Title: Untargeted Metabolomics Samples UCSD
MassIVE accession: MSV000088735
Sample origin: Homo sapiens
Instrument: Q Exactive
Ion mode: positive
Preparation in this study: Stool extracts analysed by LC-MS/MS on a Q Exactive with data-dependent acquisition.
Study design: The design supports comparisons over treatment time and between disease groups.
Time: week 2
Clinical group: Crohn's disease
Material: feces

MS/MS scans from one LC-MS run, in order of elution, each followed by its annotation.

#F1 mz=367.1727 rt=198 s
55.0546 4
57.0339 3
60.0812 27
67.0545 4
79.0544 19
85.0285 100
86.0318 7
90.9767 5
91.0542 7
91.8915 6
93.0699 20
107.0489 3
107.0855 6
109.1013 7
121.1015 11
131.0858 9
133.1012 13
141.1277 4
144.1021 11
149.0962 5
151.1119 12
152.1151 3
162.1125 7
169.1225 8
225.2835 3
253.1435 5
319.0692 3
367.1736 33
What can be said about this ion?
Likely formula C17H28O7 ([M+Na]+, ion C17H28NaO7+). Another ion of the same compound would help confirm this.
Assigned peaks: 367.1736 = precursor; 253.1435 = C14H21O4+; 169.1225 = C10H17O2+; 151.1119 = C10H15O+; 149.0962 = C10H13O+; 141.1277 = C9H17O+; 133.1012 = C10H13+; 131.0858 = C10H11+; 121.1015 = C9H13+; 109.1013 = C8H13+; 107.0855 = C8H11+; 93.0699 = C7H9+; 91.0542 = C7H7+; 85.0285 = C4H5O2+; 79.0544 = C6H7+; 67.0545 = C5H7+; 55.0546 = C4H7+

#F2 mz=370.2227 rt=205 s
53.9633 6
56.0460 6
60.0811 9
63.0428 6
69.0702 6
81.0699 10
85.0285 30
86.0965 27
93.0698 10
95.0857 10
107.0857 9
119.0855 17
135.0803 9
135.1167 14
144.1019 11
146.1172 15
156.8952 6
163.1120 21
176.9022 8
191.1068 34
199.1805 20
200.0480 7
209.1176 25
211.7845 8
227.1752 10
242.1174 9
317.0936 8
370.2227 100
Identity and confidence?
Level 3: CAR 12:3;O2 | C19H31NO6 | [M+H]+. The places of the oxygens and of any double bond are not determined.
Assigned peaks: 370.2227 = precursor; 209.1176 = C12H17O3+; 191.1068 = C12H15O2+; 163.1120 = C11H15O+; 146.1172 = C7H16NO2+; 144.1019 = C7H14NO2+; 135.1167 = C10H15+; 135.0803 = C9H11O+; 119.0855 = C9H11+; 107.0857 = C8H11+; 95.0857 = C7H11+; 93.0698 = C7H9+; 86.0965 = C5H12N+; 85.0285 = C4H5O2+; 81.0699 = C6H9+; 69.0702 = C5H9+; 60.0811 = C3H10N+

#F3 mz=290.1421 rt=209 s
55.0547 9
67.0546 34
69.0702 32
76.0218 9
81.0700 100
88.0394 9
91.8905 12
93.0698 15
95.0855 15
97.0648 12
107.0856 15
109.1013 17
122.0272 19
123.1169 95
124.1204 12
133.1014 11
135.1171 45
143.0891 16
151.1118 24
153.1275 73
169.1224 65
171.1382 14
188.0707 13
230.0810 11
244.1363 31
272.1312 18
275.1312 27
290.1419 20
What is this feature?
Composition C13H24NO4S+; not identified further. Likely class: Carboxylic acids and derivatives.
Assigned peaks: 290.1419 = precursor; 272.1312 = C13H22NO3S+; 244.1363 = C12H22NO2S+; 171.1382 = C10H19O2+; 169.1224 = C10H17O2+; 153.1275 = C10H17O+; 151.1118 = C10H15O+; 143.0891 = C8H15S+; 135.1171 = C10H15+; 133.1014 = C10H13+; 123.1169 = C9H15+; 122.0272 = C3H8NO2S+; 109.1013 = C8H13+; 107.0856 = C8H11+; 97.0648 = C6H9O+; 95.0855 = C7H11+; 93.0698 = C7H9+; 88.0394 = C3H6NO2+; 81.0700 = C6H9+; 76.0218 = C2H6NS+; 69.0702 = C5H9+; 67.0546 = C5H7+; 55.0547 = C4H7+

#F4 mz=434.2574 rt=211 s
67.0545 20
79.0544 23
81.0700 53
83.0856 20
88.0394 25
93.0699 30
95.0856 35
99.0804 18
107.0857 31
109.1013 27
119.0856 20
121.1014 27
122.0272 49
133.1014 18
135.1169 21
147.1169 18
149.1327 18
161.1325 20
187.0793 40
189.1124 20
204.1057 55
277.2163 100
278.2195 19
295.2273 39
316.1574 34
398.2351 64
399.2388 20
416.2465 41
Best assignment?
Likely formula C21H39NO6S ([M+H]+, ion C21H40NO6S+).
Assigned peaks: 416.2465 = C21H38NO5S+; 398.2351 = C21H36NO4S+; 316.1574 = C15H26NO4S+; 295.2273 = C18H31O3+; 277.2163 = C18H29O2+; 204.1057 = C9H18NO2S+; 189.1124 = C9H17O4+; 187.0793 = C9H15O2S+; 161.1325 = C12H17+; 149.1327 = C11H17+; 147.1169 = C11H15+; 135.1169 = C10H15+; 133.1014 = C10H13+; 122.0272 = C3H8NO2S+; 121.1014 = C9H13+; 119.0856 = C9H11+; 109.1013 = C8H13+; 107.0857 = C8H11+; 99.0804 = C6H11O+; 95.0856 = C7H11+; 93.0699 = C7H9+; 88.0394 = C3H6NO2+; 83.0856 = C6H11+; 81.0700 = C6H9+; 79.0544 = C6H7+; 67.0545 = C5H7+

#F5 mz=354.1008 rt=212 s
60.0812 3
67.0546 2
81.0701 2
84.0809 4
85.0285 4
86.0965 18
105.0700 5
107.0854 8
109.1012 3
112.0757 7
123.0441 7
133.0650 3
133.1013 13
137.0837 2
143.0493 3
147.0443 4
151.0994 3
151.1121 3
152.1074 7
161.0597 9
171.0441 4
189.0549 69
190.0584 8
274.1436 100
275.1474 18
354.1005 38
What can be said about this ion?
Likely formula C16H19NO6S ([M+H]+, ion C16H20NO6S+).
Assigned peaks: 354.1005 = precursor; 274.1436 = C16H20NO3+; 189.0549 = C11H9O3+; 161.0597 = C10H9O2+; 152.1074 = C9H14NO+; 133.1013 = C10H13+; 123.0441 = C7H7O2+; 112.0757 = C6H10NO+; 107.0854 = C8H11+; 105.0700 = C8H9+; 86.0965 = C5H12N+; 85.0285 = C4H5O2+; 84.0809 = C5H10N+
Possible structures for C16H19NO6S [M+H]+ (probability): O=C(C=CC=Cc1ccc(OS(=O)(=O)O)c(O)c1)N1CCCCC1 (in silico): 0.06; O=C(C=CC=Cc1ccc(O)c(OS(=O)(=O)O)c1)N1CCCCC1 (in silico): 0.05; none of these: 0.89

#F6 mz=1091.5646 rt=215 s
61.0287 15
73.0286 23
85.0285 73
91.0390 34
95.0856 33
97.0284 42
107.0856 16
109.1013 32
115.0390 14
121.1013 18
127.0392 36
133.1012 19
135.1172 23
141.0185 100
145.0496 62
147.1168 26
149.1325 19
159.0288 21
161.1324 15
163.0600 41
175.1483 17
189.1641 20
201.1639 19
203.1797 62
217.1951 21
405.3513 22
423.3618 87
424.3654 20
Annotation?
Level 3: related to the [M+H]+ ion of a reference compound, CC1(C)CCC2(COC3OC(CO)C(O)C(O)C3O)C(O)CC3(C)C(=CCC4C5(C)CCC(OC6OC(COC7OC(COC8OCC(O)C(O)C8O)C(O)C(O)C7O)C(O)C(O)C6O)C(C)(C)C5CCC43C)C2C1, with +O -H2 (+13.9793 Da). 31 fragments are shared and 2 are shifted. Likely C53H86O23, observed as [M+H]+. The link is tentative.
Assigned peaks: 423.3618 = C30H47O+; 217.1951 = C16H25+; 203.1797 = C15H23+; 201.1639 = C15H21+; 189.1641 = C14H21+; 175.1483 = C13H19+; 161.1324 = C12H17+; 159.0288 = C6H7O5+; 149.1325 = C11H17+; 147.1168 = C11H15+; 145.0496 = C6H9O4+; 141.0185 = C6H5O4+; 135.1172 = C10H15+; 133.1012 = C10H13+; 127.0392 = C6H7O3+; 121.1013 = C9H13+; 115.0390 = C5H7O3+; 109.1013 = C8H13+; 107.0856 = C8H11+; 97.0284 = C5H5O2+; 95.0856 = C7H11+; 91.0390 = C3H7O3+; 85.0285 = C4H5O2+

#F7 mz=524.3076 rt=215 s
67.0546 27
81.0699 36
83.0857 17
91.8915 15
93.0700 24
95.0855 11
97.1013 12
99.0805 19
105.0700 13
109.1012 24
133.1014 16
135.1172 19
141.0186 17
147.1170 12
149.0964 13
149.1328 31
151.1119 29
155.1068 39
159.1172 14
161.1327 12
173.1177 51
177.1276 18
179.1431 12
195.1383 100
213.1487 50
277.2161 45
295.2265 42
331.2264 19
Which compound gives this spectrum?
Likely formula C24H42O11 ([M+NH4]+, ion C24H46NO11+). Likely class: Fatty Acyls.
Assigned peaks: 331.2264 = C21H31O3+; 295.2265 = C18H31O3+; 277.2161 = C18H29O2+; 213.1487 = C12H21O3+; 195.1383 = C12H19O2+; 179.1431 = C12H19O+; 177.1276 = C12H17O+; 173.1177 = C9H17O3+; 161.1327 = C12H17+; 159.1172 = C12H15+; 155.1068 = C9H15O2+; 151.1119 = C10H15O+; 149.1328 = C11H17+; 149.0964 = C10H13O+; 147.1170 = C11H15+; 141.0186 = C6H5O4+; 135.1172 = C10H15+; 133.1014 = C10H13+; 109.1012 = C8H13+; 105.0700 = C8H9+; 99.0805 = C6H11O+; 97.1013 = C7H13+; 95.0855 = C7H11+; 93.0700 = C7H9+; 83.0857 = C6H11+; 81.0699 = C6H9+; 67.0546 = C5H7+

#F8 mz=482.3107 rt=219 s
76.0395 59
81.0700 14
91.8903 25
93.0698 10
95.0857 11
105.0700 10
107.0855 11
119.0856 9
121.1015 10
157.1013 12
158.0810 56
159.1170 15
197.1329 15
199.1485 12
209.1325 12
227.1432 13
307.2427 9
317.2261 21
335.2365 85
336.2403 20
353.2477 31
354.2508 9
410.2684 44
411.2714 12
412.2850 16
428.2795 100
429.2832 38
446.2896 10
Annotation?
Likely formula C26H43NO7 ([M+H]+, ion C26H44NO7+). Likely class: Steroids and steroid derivatives.
Assigned peaks: 446.2896 = C26H40NO5+; 428.2795 = C26H38NO4+; 410.2684 = C26H36NO3+; 353.2477 = C24H33O2+; 335.2365 = C24H31O+; 317.2261 = C24H29+; 307.2427 = C23H31+; 227.1432 = C16H19O+; 209.1325 = C16H17+; 199.1485 = C15H19+; 197.1329 = C15H17+; 159.1170 = C12H15+; 158.0810 = C7H12NO3+; 157.1013 = C12H13+; 121.1015 = C9H13+; 119.0856 = C9H11+; 107.0855 = C8H11+; 105.0700 = C8H9+; 95.0857 = C7H11+; 93.0698 = C7H9+; 81.0700 = C6H9+; 76.0395 = C2H6NO2+
Possible structures for C26H43NO7 [M+H]+ (probability): CC(CCC(=O)NCC(=O)O)C1CCC2C3C(O)CC4C(O)C(O)CCC4(C)C3CC(O)C12C: 0.06; CC(CCC(=O)NCC(=O)O)C1CCC2C3C(O)C(O)C4CC(O)CCC4(C)C3CC(O)C12C (in silico): 0.05; CC(CCC(=O)NCC(=O)O)C1CCC2C3C(O)CC4CC(O)CC(O)C4(C)C3CC(O)C12C (in silico): 0.03; none of these: 0.86

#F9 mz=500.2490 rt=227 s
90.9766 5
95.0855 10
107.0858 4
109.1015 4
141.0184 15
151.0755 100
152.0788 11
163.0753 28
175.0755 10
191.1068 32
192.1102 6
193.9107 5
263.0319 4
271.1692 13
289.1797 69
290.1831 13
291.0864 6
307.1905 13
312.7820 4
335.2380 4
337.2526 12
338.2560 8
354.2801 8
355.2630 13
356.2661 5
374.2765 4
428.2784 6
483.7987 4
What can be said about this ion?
Likely formula C24H34O10 ([M+NH4]+, ion C24H38NO10+).
Assigned peaks: 307.1905 = C18H27O4+; 289.1797 = C18H25O3+; 271.1692 = C18H23O2+; 191.1068 = C12H15O2+; 175.0755 = C11H11O2+; 163.0753 = C10H11O2+; 151.0755 = C9H11O2+; 141.0184 = C6H5O4+; 109.1015 = C8H13+; 107.0858 = C8H11+; 95.0855 = C7H11+

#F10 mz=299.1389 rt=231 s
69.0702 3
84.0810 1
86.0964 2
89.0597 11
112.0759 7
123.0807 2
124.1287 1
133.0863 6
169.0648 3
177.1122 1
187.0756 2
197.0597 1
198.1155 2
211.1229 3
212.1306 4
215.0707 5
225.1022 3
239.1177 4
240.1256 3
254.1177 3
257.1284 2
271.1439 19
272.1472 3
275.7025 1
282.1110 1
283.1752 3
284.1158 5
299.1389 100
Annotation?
Composition C17H19N2O3+; not identified further. May be an in-source fragment.
Assigned peaks: 299.1389 = precursor; 284.1158 = C16H16N2O3+•; 271.1439 = C16H19N2O2+; 257.1284 = C15H17N2O2+; 254.1177 = C16H16NO2+; 240.1256 = C15H16N2O+•; 239.1177 = C15H15N2O+; 225.1022 = C14H13N2O+; 215.0707 = C13H11O3+; 212.1306 = C14H16N2+•; 211.1229 = C14H15N2+; 198.1155 = C13H14N2+•; 197.0597 = C13H9O2+; 187.0756 = C12H11O2+; 169.0648 = C12H9O+; 123.0807 = C8H11O+; 112.0759 = C6H10NO+; 86.0964 = C5H12N+; 84.0810 = C5H10N+; 69.0702 = C5H9+

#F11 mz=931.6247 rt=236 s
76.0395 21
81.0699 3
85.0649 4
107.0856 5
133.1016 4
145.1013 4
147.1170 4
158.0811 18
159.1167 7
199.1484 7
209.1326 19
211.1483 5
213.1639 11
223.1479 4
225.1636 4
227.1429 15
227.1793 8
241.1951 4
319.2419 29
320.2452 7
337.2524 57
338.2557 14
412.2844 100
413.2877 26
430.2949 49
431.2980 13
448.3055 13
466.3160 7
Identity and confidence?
Composition C52H87N2O12+; not identified further. Likely class: Steroids and steroid derivatives.
Assigned peaks: 466.3160 = C26H44NO6+; 448.3055 = C26H42NO5+; 430.2949 = C26H40NO4+; 412.2844 = C26H38NO3+; 337.2524 = C24H33O+; 319.2419 = C24H31+; 241.1951 = C18H25+; 227.1793 = C17H23+; 227.1429 = C16H19O+; 225.1636 = C17H21+; 213.1639 = C16H21+; 211.1483 = C16H19+; 209.1326 = C16H17+; 199.1484 = C15H19+; 159.1167 = C12H15+; 158.0811 = C7H12NO3+; 145.1013 = C11H13+; 107.0856 = C8H11+; 85.0649 = C5H9O+; 76.0395 = C2H6NO2+
Possible structures for C26H43NO6 [2M+H]+ (probability): glycocholic acid, CC(CCC(=O)NCC(=O)O)C1CCC2C3C(O)CC4CC(O)CCC4(C)C3CC(O)C12C: 0.30; CC(CCC(=O)NCC(=O)O)C1CCC2C3(O)CCC4CC(O)CCC4(C)C3CC(O)C12C: 0.08; glycohyocholic acid, CC(CCC(=O)NCC(=O)O)C1CCC2C3C(O)C(O)C4CC(O)CCC4(C)C3CCC12C: 0.05; none of these: 0.57

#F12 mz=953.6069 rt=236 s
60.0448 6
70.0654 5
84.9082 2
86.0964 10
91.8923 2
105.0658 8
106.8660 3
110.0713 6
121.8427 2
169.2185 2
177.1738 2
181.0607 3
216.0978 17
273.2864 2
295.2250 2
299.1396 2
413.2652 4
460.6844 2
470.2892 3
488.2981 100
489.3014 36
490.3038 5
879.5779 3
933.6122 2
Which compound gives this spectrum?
Composition C52H86N2NaO12+; not identified further. Likely class: Steroids and steroid derivatives.
Assigned peaks: 488.2981 = C26H43NNaO6+; 105.0658 = C3H9N2O2+; 86.0964 = C5H12N+; 70.0654 = C4H8N+; 60.0448 = C2H6NO+

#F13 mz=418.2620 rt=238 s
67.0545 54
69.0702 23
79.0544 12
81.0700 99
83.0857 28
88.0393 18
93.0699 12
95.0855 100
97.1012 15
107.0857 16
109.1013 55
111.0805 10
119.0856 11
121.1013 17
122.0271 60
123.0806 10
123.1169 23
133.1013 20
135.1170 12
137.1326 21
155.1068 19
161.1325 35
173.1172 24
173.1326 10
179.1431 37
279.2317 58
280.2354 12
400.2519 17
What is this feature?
Likely formula C21H39NO5S ([M+H]+, ion C21H40NO5S+).
Assigned peaks: 400.2519 = C21H38NO4S+; 279.2317 = C18H31O2+; 179.1431 = C12H19O+; 173.1326 = C13H17+; 173.1172 = C9H17O3+; 161.1325 = C12H17+; 155.1068 = C9H15O2+; 137.1326 = C10H17+; 135.1170 = C10H15+; 133.1013 = C10H13+; 123.1169 = C9H15+; 123.0806 = C8H11O+; 122.0271 = C3H8NO2S+; 121.1013 = C9H13+; 119.0856 = C9H11+; 111.0805 = C7H11O+; 109.1013 = C8H13+; 107.0857 = C8H11+; 97.1012 = C7H13+; 95.0855 = C7H11+; 93.0699 = C7H9+; 88.0393 = C3H6NO2+; 83.0857 = C6H11+; 81.0700 = C6H9+; 79.0544 = C6H7+; 69.0702 = C5H9+; 67.0545 = C5H7+
Possible structures for C21H39NO5S [M+H]+ (probability): CCCCCC(O)C(CC=CCCCCCCCC(=O)O)SCC(N)C(=O)O (in silico): 0.12; none of these: 0.88

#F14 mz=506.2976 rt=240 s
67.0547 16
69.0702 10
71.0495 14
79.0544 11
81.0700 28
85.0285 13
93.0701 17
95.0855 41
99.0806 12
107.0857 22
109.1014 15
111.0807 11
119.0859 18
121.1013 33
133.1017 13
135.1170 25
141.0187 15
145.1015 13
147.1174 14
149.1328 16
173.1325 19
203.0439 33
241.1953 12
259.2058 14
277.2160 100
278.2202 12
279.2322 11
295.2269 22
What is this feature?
Likely formula C24H40O10 ([M+NH4]+, ion C24H44NO10+).
Assigned peaks: 295.2269 = C18H31O3+; 279.2322 = C18H31O2+; 277.2160 = C18H29O2+; 259.2058 = C18H27O+; 241.1953 = C18H25+; 173.1325 = C13H17+; 149.1328 = C11H17+; 147.1174 = C11H15+; 145.1015 = C11H13+; 141.0187 = C6H5O4+; 135.1170 = C10H15+; 133.1017 = C10H13+; 121.1013 = C9H13+; 119.0859 = C9H11+; 111.0807 = C7H11O+; 109.1014 = C8H13+; 107.0857 = C8H11+; 99.0806 = C6H11O+; 95.0855 = C7H11+; 93.0701 = C7H9+; 85.0285 = C4H5O2+; 81.0700 = C6H9+; 79.0544 = C6H7+; 71.0495 = C4H7O+; 69.0702 = C5H9+; 67.0547 = C5H7+

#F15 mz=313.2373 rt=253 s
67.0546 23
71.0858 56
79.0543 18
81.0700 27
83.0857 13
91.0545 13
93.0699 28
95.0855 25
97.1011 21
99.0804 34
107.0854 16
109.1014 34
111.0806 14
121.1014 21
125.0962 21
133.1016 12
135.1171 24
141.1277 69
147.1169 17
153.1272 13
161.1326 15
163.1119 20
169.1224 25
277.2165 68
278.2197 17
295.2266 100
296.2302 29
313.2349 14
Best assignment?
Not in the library, but it fragments like FA 18:2;O offset by +15.9949 = +O. (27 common, 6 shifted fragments) That gives C18H32O4 ([M+H]+). The scaffold is a hypothesis.
Assigned peaks: 313.2349 = precursor; 295.2266 = C18H31O3+; 277.2165 = C18H29O2+; 169.1224 = C10H17O2+; 163.1119 = C11H15O+; 161.1326 = C12H17+; 153.1272 = C10H17O+; 147.1169 = C11H15+; 135.1171 = C10H15+; 133.1016 = C10H13+; 125.0962 = C8H13O+; 121.1014 = C9H13+; 111.0806 = C7H11O+; 109.1014 = C8H13+; 107.0854 = C8H11+; 99.0804 = C6H11O+; 97.1011 = C7H13+; 95.0855 = C7H11+; 93.0699 = C7H9+; 91.0545 = C7H7+; 83.0857 = C6H11+; 81.0700 = C6H9+; 79.0543 = C6H7+; 71.0858 = C5H11+; 67.0546 = C5H7+

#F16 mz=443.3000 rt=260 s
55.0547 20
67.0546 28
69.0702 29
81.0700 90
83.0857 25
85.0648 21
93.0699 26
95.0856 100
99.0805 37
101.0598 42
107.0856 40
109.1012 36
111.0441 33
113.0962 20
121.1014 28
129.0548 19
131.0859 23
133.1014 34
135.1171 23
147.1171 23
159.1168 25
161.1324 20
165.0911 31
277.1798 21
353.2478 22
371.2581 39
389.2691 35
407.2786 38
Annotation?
Best ion formula, uncertain: C24H43O7+. Another ion of the same compound would help confirm this.
Assigned peaks: 407.2786 = C24H39O5+; 389.2691 = C24H37O4+; 371.2581 = C24H35O3+; 353.2478 = C24H33O2+; 165.0911 = C10H13O2+; 161.1324 = C12H17+; 159.1168 = C12H15+; 147.1171 = C11H15+; 135.1171 = C10H15+; 133.1014 = C10H13+; 131.0859 = C10H11+; 129.0548 = C6H9O3+; 121.1014 = C9H13+; 113.0962 = C7H13O+; 111.0441 = C6H7O2+; 109.1012 = C8H13+; 107.0856 = C8H11+; 101.0598 = C5H9O2+; 99.0805 = C6H11O+; 95.0856 = C7H11+; 93.0699 = C7H9+; 85.0648 = C5H9O+; 83.0857 = C6H11+; 81.0700 = C6H9+; 69.0702 = C5H9+; 67.0546 = C5H7+; 55.0547 = C4H7+

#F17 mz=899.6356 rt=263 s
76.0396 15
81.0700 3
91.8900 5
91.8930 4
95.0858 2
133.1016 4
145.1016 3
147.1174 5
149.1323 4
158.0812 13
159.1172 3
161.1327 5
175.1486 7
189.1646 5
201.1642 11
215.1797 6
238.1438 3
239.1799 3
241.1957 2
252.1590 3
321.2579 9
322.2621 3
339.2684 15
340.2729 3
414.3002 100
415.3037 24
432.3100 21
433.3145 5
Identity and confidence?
Composition C52H87N2O10+; not identified further. Likely class: Steroids and steroid derivatives.
Assigned peaks: 432.3100 = C26H42NO4+; 414.3002 = C26H40NO3+; 339.2684 = C24H35O+; 321.2579 = C24H33+; 215.1797 = C16H23+; 201.1642 = C15H21+; 189.1646 = C14H21+; 175.1486 = C13H19+; 161.1327 = C12H17+; 158.0812 = C7H12NO3+; 147.1174 = C11H15+; 76.0396 = C2H6NO2+
Possible structures for C26H43NO5 [2M+H]+ (probability): Glycoursodeoxycholic acid, CC(CCC(=O)NCC(=O)O)C1CCC2C3C(O)CC4CC(O)CCC4(C)C3CCC12C: 0.30; glycodeoxycholic acid, CC(CCC(=O)NCC(=O)O)C1CCC2C3CCC4CC(O)CCC4(C)C3CC(O)C12C: 0.06; Glycohyodeoxycholic acid, CC(CCC(=O)NCC(=O)O)C1CCC2C3CC(O)C4CC(O)CCC4(C)C3CCC12C: 0.05; none of these: 0.59

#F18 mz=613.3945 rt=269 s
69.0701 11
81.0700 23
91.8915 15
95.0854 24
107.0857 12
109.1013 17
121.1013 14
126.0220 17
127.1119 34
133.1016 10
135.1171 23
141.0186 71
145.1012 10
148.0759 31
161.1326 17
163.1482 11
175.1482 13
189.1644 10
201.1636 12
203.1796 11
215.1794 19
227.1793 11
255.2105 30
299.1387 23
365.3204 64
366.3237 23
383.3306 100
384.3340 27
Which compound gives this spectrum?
Likely formula C33H56O10 ([M+H]+, ion C33H57O10+). Likely class: Steroids and steroid derivatives.
Assigned peaks: 383.3306 = C27H43O+; 255.2105 = C19H27+; 227.1793 = C17H23+; 215.1794 = C16H23+; 203.1796 = C15H23+; 201.1636 = C15H21+; 189.1644 = C14H21+; 175.1482 = C13H19+; 163.1482 = C12H19+; 161.1326 = C12H17+; 145.1012 = C11H13+; 141.0186 = C6H5O4+; 135.1171 = C10H15+; 133.1016 = C10H13+; 127.1119 = C8H15O+; 121.1013 = C9H13+; 109.1013 = C8H13+; 107.0857 = C8H11+; 95.0854 = C7H11+; 81.0700 = C6H9+; 69.0701 = C5H9+

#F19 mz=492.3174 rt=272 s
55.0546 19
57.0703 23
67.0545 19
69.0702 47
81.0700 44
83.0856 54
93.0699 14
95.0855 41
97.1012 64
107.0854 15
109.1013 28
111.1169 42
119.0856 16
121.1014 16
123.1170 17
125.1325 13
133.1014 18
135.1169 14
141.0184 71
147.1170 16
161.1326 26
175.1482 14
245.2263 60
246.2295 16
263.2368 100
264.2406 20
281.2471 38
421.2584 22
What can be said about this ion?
Likely formula C24H42O9 ([M+NH4]+, ion C24H46NO9+). Likely class: Fatty Acyls.
Assigned peaks: 421.2584 = C24H37O6+; 281.2471 = C18H33O2+; 263.2368 = C18H31O+; 245.2263 = C18H29+; 175.1482 = C13H19+; 161.1326 = C12H17+; 147.1170 = C11H15+; 141.0184 = C6H5O4+; 135.1169 = C10H15+; 133.1014 = C10H13+; 125.1325 = C9H17+; 123.1170 = C9H15+; 121.1014 = C9H13+; 119.0856 = C9H11+; 111.1169 = C8H15+; 109.1013 = C8H13+; 107.0854 = C8H11+; 97.1012 = C7H13+; 95.0855 = C7H11+; 93.0699 = C7H9+; 83.0856 = C6H11+; 81.0700 = C6H9+; 69.0702 = C5H9+; 67.0545 = C5H7+; 57.0703 = C4H9+; 55.0546 = C4H7+
Possible structures for C24H42O9 [M+NH4]+ (probability): CCCCCCC(CC=CCCCCCCCC(=O)O)OC1OC(C(=O)O)C(O)C(O)C1O (in silico): 0.08; CCCCCCCCC=CC(CCCCCCC(=O)O)OC1OC(C(=O)O)C(O)C(O)C1O (in silico): 0.03; none of these: 0.89

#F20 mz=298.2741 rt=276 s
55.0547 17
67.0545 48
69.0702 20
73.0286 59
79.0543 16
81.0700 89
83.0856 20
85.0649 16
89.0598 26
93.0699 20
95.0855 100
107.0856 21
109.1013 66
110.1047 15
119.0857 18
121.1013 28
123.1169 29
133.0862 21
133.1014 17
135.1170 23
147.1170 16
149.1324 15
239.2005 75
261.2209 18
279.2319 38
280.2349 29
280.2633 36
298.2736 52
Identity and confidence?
Composition C18H36NO2+; not identified further.
Assigned peaks: 298.2736 = precursor; 280.2633 = C18H34NO+; 239.2005 = C15H27O2+; 149.1324 = C11H17+; 147.1170 = C11H15+; 135.1170 = C10H15+; 133.1014 = C10H13+; 123.1169 = C9H15+; 121.1013 = C9H13+; 119.0857 = C9H11+; 109.1013 = C8H13+; 107.0856 = C8H11+; 95.0855 = C7H11+; 93.0699 = C7H9+; 85.0649 = C5H9O+; 83.0856 = C6H11+; 81.0700 = C6H9+; 79.0543 = C6H7+; 73.0286 = C3H5O2+; 69.0702 = C5H9+; 67.0545 = C5H7+; 55.0547 = C4H7+

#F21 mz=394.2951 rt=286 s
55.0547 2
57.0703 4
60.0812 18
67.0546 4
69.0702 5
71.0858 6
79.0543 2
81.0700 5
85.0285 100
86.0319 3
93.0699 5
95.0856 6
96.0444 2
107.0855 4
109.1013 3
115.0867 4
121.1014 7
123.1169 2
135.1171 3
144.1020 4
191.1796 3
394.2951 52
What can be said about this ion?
Composition C23H40NO4+; not identified further. Likely class: Fatty Acyls.
Assigned peaks: 394.2951 = precursor; 144.1020 = C7H14NO2+; 121.1014 = C9H13+; 107.0855 = C8H11+; 95.0856 = C7H11+; 93.0699 = C7H9+; 85.0285 = C4H5O2+; 81.0700 = C6H9+; 71.0858 = C5H11+; 69.0702 = C5H9+; 67.0546 = C5H7+; 60.0812 = C3H10N+

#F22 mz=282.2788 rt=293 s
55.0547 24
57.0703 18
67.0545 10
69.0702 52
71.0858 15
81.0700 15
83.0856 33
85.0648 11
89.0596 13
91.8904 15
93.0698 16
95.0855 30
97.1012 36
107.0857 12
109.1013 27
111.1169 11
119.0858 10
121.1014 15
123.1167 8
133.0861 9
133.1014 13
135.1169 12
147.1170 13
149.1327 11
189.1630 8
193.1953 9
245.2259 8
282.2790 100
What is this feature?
Composition C18H36NO+; not identified further.
Assigned peaks: 282.2790 = precursor; 193.1953 = C14H25+; 149.1327 = C11H17+; 147.1170 = C11H15+; 135.1169 = C10H15+; 133.1014 = C10H13+; 123.1167 = C9H15+; 121.1014 = C9H13+; 119.0858 = C9H11+; 111.1169 = C8H15+; 109.1013 = C8H13+; 107.0857 = C8H11+; 97.1012 = C7H13+; 95.0855 = C7H11+; 93.0698 = C7H9+; 85.0648 = C5H9O+; 83.0856 = C6H11+; 81.0700 = C6H9+; 71.0858 = C5H11+; 69.0702 = C5H9+; 67.0545 = C5H7+; 57.0703 = C4H9+; 55.0547 = C4H7+
